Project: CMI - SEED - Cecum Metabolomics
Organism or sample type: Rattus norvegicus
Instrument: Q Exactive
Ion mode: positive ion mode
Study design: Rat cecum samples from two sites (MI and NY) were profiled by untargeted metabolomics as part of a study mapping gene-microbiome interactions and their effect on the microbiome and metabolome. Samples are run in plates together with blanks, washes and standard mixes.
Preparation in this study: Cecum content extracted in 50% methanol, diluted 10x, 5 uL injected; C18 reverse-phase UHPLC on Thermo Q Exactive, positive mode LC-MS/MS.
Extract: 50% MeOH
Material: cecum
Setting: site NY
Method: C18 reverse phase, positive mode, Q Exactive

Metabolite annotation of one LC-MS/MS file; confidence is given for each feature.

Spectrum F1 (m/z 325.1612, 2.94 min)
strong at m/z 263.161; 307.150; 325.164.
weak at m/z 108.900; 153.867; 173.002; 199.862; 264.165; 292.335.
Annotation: C15H26NaO6+; most likely C15H26O6 as [M+Na]+. No structure assigned. Confidence 0.98.
Peaks:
  263.161 C14H24NaO3+ (loss of CH2O3)
  307.150 C15H24NaO5+ (loss of H2O)
  325.164 C15H26NaO6+ (precursor)

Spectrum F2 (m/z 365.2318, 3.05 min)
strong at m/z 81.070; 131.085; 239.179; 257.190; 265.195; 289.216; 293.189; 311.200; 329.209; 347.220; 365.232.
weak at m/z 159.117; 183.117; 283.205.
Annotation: C21H33O5+; most likely C21H32O5 as [M+H]+. No structure assigned. Confidence 0.85.
Candidates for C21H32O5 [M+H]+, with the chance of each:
  27% 3a,11b,21-Trihydroxy-20-oxo-5b-pregnan-18-al, CC12CCC(O)CC1CCC1C2C(O)CC2(C=O)C(C(=O)CO)CCC12
  16% Tetrahydrocortisone, CC12CCC(O)CC1CCC1C2C(=O)CC2(C)C1CCC2(O)C(=O)CO
  5% Tetrahydroaldosterone, CC12CCC(O)CC1CCC1C2C2CC3(C(O)O2)C(C(=O)CO)CCC13
  52% not listed
Peaks:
  81.070 C6H9+
  131.085 C10H11+
  159.117 C12H15+
  183.117 C14H15+
  239.179 C18H23+
  257.190 C18H25O+
  265.195 C20H25+
  283.205 C20H27O+ (loss of CH6O4)
  289.216 C19H29O2+ (loss of C2H4O3)
  293.189 C21H25O+ (loss of H8O4)
  311.200 C21H27O2+ (loss of 3 H2O)
  329.209 C21H29O3+ (loss of 2 H2O)
  347.220 C21H31O4+ (loss of H2O)
  365.232 C21H33O5+ (precursor)

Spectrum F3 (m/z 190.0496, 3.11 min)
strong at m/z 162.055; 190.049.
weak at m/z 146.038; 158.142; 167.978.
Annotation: C10H8NO3+; most likely C10H7NO3 as [M+H]+. No structure assigned. Confidence 0.93.
Candidates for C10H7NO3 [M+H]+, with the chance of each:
  41% Kynurenic acid, O=C(O)c1cc(=O)c2ccccc2[nH]1
  5% (8-hydroxyquinolin-2-yl) formate, O=COc1ccc2cccc(O)c2n1
  5% 8-hydroxy-2-methylquinoline-5,6-dione, Cc1ccc2c(n1)C(O)=CC(=O)C2=O
  49% not listed
Peaks:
  162.055 C9H8NO2+ (loss of CO)
  190.049 C10H8NO3+ (precursor)

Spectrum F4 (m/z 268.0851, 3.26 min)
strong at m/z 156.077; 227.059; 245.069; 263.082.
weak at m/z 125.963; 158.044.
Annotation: Not annotated.

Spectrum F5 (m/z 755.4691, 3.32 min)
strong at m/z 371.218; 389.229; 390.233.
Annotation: The ion is C42H68NaO10+. Class: Fatty Acyls. Confidence 0.95.
Peaks:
  371.218 C21H32NaO4+
  389.229 C21H34NaO5+

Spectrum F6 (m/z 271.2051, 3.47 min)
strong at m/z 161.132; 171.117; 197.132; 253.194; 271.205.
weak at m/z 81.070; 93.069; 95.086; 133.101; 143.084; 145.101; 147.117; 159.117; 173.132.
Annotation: The ion is C19H27O+. Class: Steroids and steroid derivatives. Confidence 1.00.
Peaks:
  81.070 C6H9+
  93.069 C7H9+
  95.086 C7H11+
  133.101 C10H13+
  143.084 C11H11+
  145.101 C11H13+
  147.117 C11H15+
  159.117 C12H15+
  161.132 C12H17+
  171.117 C13H15+
  173.132 C13H17+ (loss of C6H10O)
  197.132 C15H17+ (loss of C4H10O)
  253.194 C19H25+ (loss of H2O)
  271.205 C19H27O+ (precursor)

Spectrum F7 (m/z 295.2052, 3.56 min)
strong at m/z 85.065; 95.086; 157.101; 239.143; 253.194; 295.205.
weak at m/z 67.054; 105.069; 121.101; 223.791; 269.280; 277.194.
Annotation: Ion formula probably C21H27O+. Confidence 0.88.
Peaks:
  67.054 C5H7+
  85.065 C5H9O+
  95.086 C7H11+
  105.069 C8H9+
  121.101 C9H13+
  157.101 C12H13+
  239.143 C17H19O+ (loss of C4H8)
  253.194 C19H25+ (loss of C2H2O)
  277.194 C21H25+ (loss of H2O)
  295.205 C21H27O+ (precursor)

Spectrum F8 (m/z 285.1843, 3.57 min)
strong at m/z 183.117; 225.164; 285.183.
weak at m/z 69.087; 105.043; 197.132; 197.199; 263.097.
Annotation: The ion is C19H25O2+. Confidence 0.97.
Candidates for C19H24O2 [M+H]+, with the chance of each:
  11% 2-[3-(4-methylphenyl)-1-adamantyl]acetic acid, Cc1ccc(C23CC4CC(CC(CC(=O)O)(C4)C2)C3)cc1
  3% CC(=O)OC1CCC2C3CCC4=CCC=CC4C3=CCC12
  3% C=C1CCC(CC(=O)O)c2c(C)c(C)c(C)c(C)c2C1=C
  83% not listed
Peaks:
  183.117 C14H15+
  197.132 C15H17+ (loss of C4H8O2)
  225.164 C17H21+ (loss of C2H4O2)
  285.183 C19H25O2+ (precursor)

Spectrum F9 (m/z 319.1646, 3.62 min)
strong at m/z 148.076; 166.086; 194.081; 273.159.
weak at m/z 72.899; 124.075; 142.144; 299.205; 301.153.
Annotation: C17H23N2O4+; most likely C17H22N2O4 as [M+H]+. No structure assigned. Confidence 0.95.
Peaks:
  124.075 C7H10NO+
  148.076 C9H10NO+
  166.086 C9H12NO2+
  194.081 C10H12NO3+
  273.159 C16H21N2O2+ (loss of CH2O2)
  301.153 C17H21N2O3+ (loss of H2O)

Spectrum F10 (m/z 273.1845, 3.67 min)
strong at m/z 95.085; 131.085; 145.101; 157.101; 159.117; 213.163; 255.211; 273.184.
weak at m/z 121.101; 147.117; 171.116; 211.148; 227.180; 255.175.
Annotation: The ion is C18H25O2+. Confidence 1.00.
Peaks:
  95.085 C7H11+
  121.101 C9H13+
  131.085 C10H11+
  145.101 C11H13+
  147.117 C11H15+
  157.101 C12H13+
  159.117 C12H15+
  171.116 C13H15+
  211.148 C16H19+ (loss of C2H6O2)
  213.163 C16H21+ (loss of C2H4O2)
  255.175 C18H23O+ (loss of H2O)
  273.184 C18H25O2+ (precursor)

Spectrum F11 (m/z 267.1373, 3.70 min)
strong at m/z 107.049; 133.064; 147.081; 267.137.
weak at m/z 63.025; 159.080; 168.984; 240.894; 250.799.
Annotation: The ion is C18H19O2+. Confidence 1.00.
Peaks:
  107.049 C7H7O+
  133.064 C9H9O+
  147.081 C10H11O+
  159.080 C11H11O+
  267.137 C18H19O2+ (precursor)

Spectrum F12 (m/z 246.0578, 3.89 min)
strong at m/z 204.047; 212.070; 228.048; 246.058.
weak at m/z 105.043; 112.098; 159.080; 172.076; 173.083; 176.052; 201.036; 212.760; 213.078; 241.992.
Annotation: C13H12NO2S+; most likely C13H11NO2S as [M+H]+. No structure assigned. Confidence 0.93.
Peaks:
  159.080 C11H11O+ (loss of C2HNOS)
  176.052 C10H10NS+ (loss of C3H2O2)
  201.036 C12H9OS+ (loss of CH3NO)
  204.047 C11H10NOS+ (loss of C2H2O)
  212.070 C13H10NO2+ (loss of H2S)
  228.048 C13H10NOS+ (loss of H2O)
  246.058 C13H12NO2S+ (precursor)

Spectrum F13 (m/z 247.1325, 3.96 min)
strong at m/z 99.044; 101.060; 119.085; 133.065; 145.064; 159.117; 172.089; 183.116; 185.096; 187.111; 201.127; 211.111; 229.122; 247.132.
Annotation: The ion is C15H19O3+. Confidence 1.00.
Peaks:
  99.044 C5H7O2+
  101.060 C5H9O2+
  119.085 C9H11+
  133.065 C9H9O+
  145.064 C10H9O+
  159.117 C12H15+ (loss of C3H4O3)
  172.089 C12H12O+•
  183.116 C14H15+ (loss of CH2O2 + H2O)
  185.096 C13H13O+ (loss of C2H6O2)
  187.111 C13H15O+ (loss of C2H4O2)
  201.127 C14H17O+ (loss of CH2O2)
  211.111 C15H15O+ (loss of 2 H2O)
  229.122 C15H17O2+ (loss of H2O)
  247.132 C15H19O3+ (precursor)

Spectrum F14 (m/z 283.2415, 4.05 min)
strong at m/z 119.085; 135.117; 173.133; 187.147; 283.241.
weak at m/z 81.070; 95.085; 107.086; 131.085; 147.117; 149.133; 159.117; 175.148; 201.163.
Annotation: The ion is C21H31+. Confidence 0.95.
Candidates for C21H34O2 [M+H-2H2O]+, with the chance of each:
  15% C=CC1CCC2C3C(O)CC4CC(O)CCC4(C)C3CCC12C
  9% C=CC1CCC2C3CCC4CC(O)CCC4(C)C3CC(O)C12C
  76% not listed
Peaks:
  81.070 C6H9+
  95.085 C7H11+
  107.086 C8H11+
  119.085 C9H11+
  131.085 C10H11+
  135.117 C10H15+
  147.117 C11H15+
  149.133 C11H17+
  159.117 C12H15+
  173.133 C13H17+
  175.148 C13H19+
  187.147 C14H19+ (loss of C7H12)
  201.163 C15H21+ (loss of C6H10)
  283.241 C21H31+ (precursor)

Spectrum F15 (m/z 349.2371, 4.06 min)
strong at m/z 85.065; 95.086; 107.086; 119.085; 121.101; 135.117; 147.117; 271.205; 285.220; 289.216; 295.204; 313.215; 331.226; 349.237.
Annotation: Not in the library, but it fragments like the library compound (C=CC1(C)CC(O)C2(CCC3C(C)(C(=O)O)CCCC3(C)C2=O)C1) offset by +14.0157 = +CH2. So [M+H]+ of C21H32O4. Treat the relationship as a lead only.
Peaks:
  107.086 C8H11+
  119.085 C9H11+
  121.101 C9H13+
  135.117 C10H15+
  147.117 C11H15+
  271.205 C19H27O+ (loss of C2H6O3)
  285.220 C20H29O+ (loss of CH2O2 + H2O)
  289.216 C19H29O2+ (loss of C2H4O2)
  313.215 C21H29O2+ (loss of 2 H2O)
  331.226 C21H31O3+ (loss of H2O)
  349.237 C21H33O4+ (precursor)

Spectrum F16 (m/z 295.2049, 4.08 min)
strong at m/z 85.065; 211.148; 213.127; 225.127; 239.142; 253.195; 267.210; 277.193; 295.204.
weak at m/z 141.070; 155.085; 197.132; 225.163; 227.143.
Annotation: The ion is C21H27O+. Confidence 0.92.
Peaks:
  85.065 C5H9O+
  141.070 C11H9+
  155.085 C12H11+
  197.132 C15H17+ (loss of C6H10O)
  211.148 C16H19+ (loss of C5H8O)
  213.127 C15H17O+ (loss of C6H10)
  225.127 C16H17O+ (loss of C5H10)
  225.163 C17H21+ (loss of C4H6O)
  227.143 C16H19O+ (loss of C5H8)
  239.142 C17H19O+ (loss of C4H8)
  253.195 C19H25+ (loss of C2H2O)
  267.210 C20H27+ (loss of CO)
  295.204 C21H27O+ (precursor)

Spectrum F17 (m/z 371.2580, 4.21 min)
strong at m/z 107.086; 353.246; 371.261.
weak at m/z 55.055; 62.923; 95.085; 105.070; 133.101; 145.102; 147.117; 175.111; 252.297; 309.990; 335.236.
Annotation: No annotation.

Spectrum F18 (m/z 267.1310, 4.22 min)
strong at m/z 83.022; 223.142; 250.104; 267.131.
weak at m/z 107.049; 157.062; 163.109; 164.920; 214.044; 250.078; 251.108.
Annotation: C11H20N2NaO4+; most likely C11H20N2O4 as [M+Na]+. No structure assigned. Confidence 0.98.
Candidates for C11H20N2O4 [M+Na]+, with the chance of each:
  25% 2-(carbamoylcarbamoyl)-2-ethyl-3-methylhexanoic acid, CCCC(C)C(CC)(C(=O)O)C(=O)NC(N)=O
  75% not listed
Peaks:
  223.142 C10H20N2NaO2+ (loss of CO2)
  250.104 C11H17NNaO4+ (loss of NH3)
  267.131 C11H20N2NaO4+ (precursor)

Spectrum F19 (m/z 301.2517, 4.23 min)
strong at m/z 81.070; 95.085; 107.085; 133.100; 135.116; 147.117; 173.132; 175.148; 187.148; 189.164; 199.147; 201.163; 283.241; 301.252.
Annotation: The ion is C21H33O+. Class: Steroids and steroid derivatives. Confidence 1.00.
Peaks:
  81.070 C6H9+
  95.085 C7H11+
  107.085 C8H11+
  133.100 C10H13+
  135.116 C10H15+
  147.117 C11H15+
  173.132 C13H17+
  175.148 C13H19+
  187.148 C14H19+
  189.164 C14H21+
  199.147 C15H19+
  201.163 C15H21+
  283.241 C21H31+ (loss of H2O)
  301.252 C21H33O+ (precursor)

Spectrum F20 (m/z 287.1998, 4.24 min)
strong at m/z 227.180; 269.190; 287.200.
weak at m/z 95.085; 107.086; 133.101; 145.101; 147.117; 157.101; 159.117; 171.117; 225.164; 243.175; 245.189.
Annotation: The ion is C19H27O2+. Confidence 0.99.
Peaks:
  95.085 C7H11+
  107.086 C8H11+
  133.101 C10H13+
  145.101 C11H13+
  147.117 C11H15+
  157.101 C12H13+
  159.117 C12H15+
  171.117 C13H15+
  227.180 C17H23+ (loss of C2H4O2)
  243.175 C17H23O+ (loss of C2H4O)
  245.189 C17H25O+ (loss of C2H2O)
  269.190 C19H25O+ (loss of H2O)
  287.200 C19H27O2+ (precursor)

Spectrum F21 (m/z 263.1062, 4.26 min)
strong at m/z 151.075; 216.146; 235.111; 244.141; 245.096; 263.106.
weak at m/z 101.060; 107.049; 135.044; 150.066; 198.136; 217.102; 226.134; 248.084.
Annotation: The ion is C18H15O2+. Confidence 0.99.
Peaks:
  107.049 C7H7O+
  135.044 C8H7O2+
  150.066 C9H10O2+•
  235.111 C17H15O+ (loss of CO)
  245.096 C18H13O+ (loss of H2O)
  263.106 C18H15O2+ (precursor)

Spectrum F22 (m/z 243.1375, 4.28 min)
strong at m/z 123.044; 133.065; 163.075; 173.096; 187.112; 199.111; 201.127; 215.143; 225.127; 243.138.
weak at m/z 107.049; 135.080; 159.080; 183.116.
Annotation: The ion is C16H19O2+. Confidence 1.00.
Peaks:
  107.049 C7H7O+
  123.044 C7H7O2+
  133.065 C9H9O+
  135.080 C9H11O+
  159.080 C11H11O+ (loss of C5H8O)
  163.075 C10H11O2+ (loss of C6H8)
  173.096 C12H13O+ (loss of C4H6O)
  183.116 C14H15+ (loss of C2H4O2)
  187.112 C13H15O+ (loss of C3H4O)
  199.111 C14H15O+ (loss of C2H4O)
  201.127 C14H17O+ (loss of C2H2O)
  215.143 C15H19O+ (loss of CO)
  225.127 C16H17O+ (loss of H2O)
  243.138 C16H19O2+ (precursor)

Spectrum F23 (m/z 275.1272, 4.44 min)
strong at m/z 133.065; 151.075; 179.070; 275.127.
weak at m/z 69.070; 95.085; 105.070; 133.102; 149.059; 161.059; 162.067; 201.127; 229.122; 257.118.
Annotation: The ion is C16H19O4+. Confidence 0.99.
Peaks:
  69.070 C5H9+
  95.085 C7H11+
  105.070 C8H9+
  133.065 C9H9O+
  133.102 C10H13+
  149.059 C9H9O2+
  151.075 C9H11O2+
  161.059 C10H9O2+
  162.067 C10H10O2+•
  179.070 C10H11O3+ (loss of C6H8O)
  201.127 C14H17O+ (loss of C2H2O3)
  229.122 C15H17O2+ (loss of CH2O2)
  257.118 C16H17O3+ (loss of H2O)
  275.127 C16H19O4+ (precursor)

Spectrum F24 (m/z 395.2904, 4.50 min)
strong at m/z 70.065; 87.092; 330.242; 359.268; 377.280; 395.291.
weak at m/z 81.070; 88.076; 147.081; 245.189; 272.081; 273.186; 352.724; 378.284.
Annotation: C22H39N2O4+; most likely C22H38N2O4 as [M+H]+. No structure assigned. Confidence 0.82.
Peaks:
  70.065 C4H8N+
  81.070 C6H9+
  87.092 C4H11N2+
  88.076 C4H10NO+
  147.081 C10H11O+
  245.189 C17H25O+
  330.242 C21H32NO2+ (loss of CH7NO2)
  359.268 C22H35N2O2+ (loss of 2 H2O)
  377.280 C22H37N2O3+ (loss of H2O)
  395.291 C22H39N2O4+ (precursor)

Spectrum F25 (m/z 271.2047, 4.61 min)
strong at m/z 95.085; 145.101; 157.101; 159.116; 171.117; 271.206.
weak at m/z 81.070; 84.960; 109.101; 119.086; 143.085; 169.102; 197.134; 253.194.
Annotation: The ion is C19H27O+. Confidence 1.00.
Peaks:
  81.070 C6H9+
  95.085 C7H11+
  109.101 C8H13+
  119.086 C9H11+
  143.085 C11H11+
  145.101 C11H13+
  157.101 C12H13+
  159.116 C12H15+
  169.102 C13H13+
  171.117 C13H15+
  253.194 C19H25+ (loss of H2O)
  271.206 C19H27O+ (precursor)

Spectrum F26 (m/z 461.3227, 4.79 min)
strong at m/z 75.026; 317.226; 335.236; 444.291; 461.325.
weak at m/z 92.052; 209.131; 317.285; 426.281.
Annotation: No annotation.

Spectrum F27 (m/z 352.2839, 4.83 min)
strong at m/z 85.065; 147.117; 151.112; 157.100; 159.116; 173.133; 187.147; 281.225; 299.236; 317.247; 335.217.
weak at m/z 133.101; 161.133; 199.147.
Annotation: The ion is C21H38NO3+. Class: Steroids and steroid derivatives. Confidence 1.00.
Candidates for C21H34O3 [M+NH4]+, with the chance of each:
  30% CC(=O)C1CCC2C3CC(O)C4CC(O)CCC4(C)C3CCC12C
  23% 5alpha-pregnan-3alpha,11beta-diol-20-one, CC(=O)C1CCC2C3CCC4CC(O)CCC4(C)C3C(O)CC12C
  5% 3alpha,12alpha-Dihydroxy-5beta-pregnan-20-one, CC(=O)C1CCC2C3CCC4CC(O)CCC4(C)C3CC(O)C12C
  3% 3beta,14beta-dihydroxy-5beta-pregnane-20-one, CC(=O)C1CCC2(O)C3CCC4CC(O)CCC4(C)C3CCC12C
  3% CC(=O)C1CCC2C3C(O)CC4CC(O)CCC4(C)C3CCC12C
  36% not listed
Peaks:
  85.065 C5H9O+
  133.101 C10H13+
  147.117 C11H15+
  151.112 C10H15O+
  157.100 C12H13+
  159.116 C12H15+
  161.133 C12H17+
  173.133 C13H17+
  187.147 C14H19+
  281.225 C21H29+ (loss of H9NO3)
  299.236 C21H31O+ (loss of 2 H2O + NH3)
  317.247 C21H33O2+ (loss of H2O + NH3)

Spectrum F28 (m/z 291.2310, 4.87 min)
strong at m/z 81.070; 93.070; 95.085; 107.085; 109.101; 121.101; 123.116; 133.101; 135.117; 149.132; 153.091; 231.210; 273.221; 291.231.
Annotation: The ion is C19H31O2+. Confidence 0.99.
Candidates, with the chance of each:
  24% CC12CCC3C(CCC4CCCCC43C)C1CC(=O)OC2 as [M+H]+
  3% CC1(O)CCC2C(CCC3CCCCC32C)C1CCC(=O)O as [M+H-H2O]+
  73% not listed
Peaks:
  81.070 C6H9+
  93.070 C7H9+
  95.085 C7H11+
  107.085 C8H11+
  109.101 C8H13+
  121.101 C9H13+
  123.116 C9H15+
  133.101 C10H13+
  135.117 C10H15+
  149.132 C11H17+
  153.091 C9H13O2+
  231.210 C17H27+ (loss of C2H4O2)
  273.221 C19H29O+ (loss of H2O)
  291.231 C19H31O2+ (precursor)

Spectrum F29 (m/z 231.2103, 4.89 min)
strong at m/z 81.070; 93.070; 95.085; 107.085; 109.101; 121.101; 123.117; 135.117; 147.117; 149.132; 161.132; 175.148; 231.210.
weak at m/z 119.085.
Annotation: The ion is C17H27+. Confidence 1.00. Possibly an in-source product of F28.
Peaks:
  81.070 C6H9+
  93.070 C7H9+
  95.085 C7H11+
  107.085 C8H11+
  109.101 C8H13+
  119.085 C9H11+
  121.101 C9H13+
  123.117 C9H15+
  135.117 C10H15+ (loss of C7H12)
  147.117 C11H15+ (loss of C6H12)
  149.132 C11H17+ (loss of C6H10)
  161.132 C12H17+ (loss of C5H10)
  175.148 C13H19+ (loss of C4H8)
  231.210 C17H27+ (precursor)

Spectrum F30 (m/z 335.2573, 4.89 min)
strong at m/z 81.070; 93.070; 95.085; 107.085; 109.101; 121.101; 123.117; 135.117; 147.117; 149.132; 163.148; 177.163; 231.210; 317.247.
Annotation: The ion is C21H35O3+. Confidence 1.00.
Peaks:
  81.070 C6H9+
  93.070 C7H9+
  95.085 C7H11+
  107.085 C8H11+
  109.101 C8H13+
  121.101 C9H13+
  123.117 C9H15+
  135.117 C10H15+
  147.117 C11H15+
  149.132 C11H17+
  163.148 C12H19+
  177.163 C13H21+
  231.210 C17H27+
  317.247 C21H33O2+ (loss of H2O)
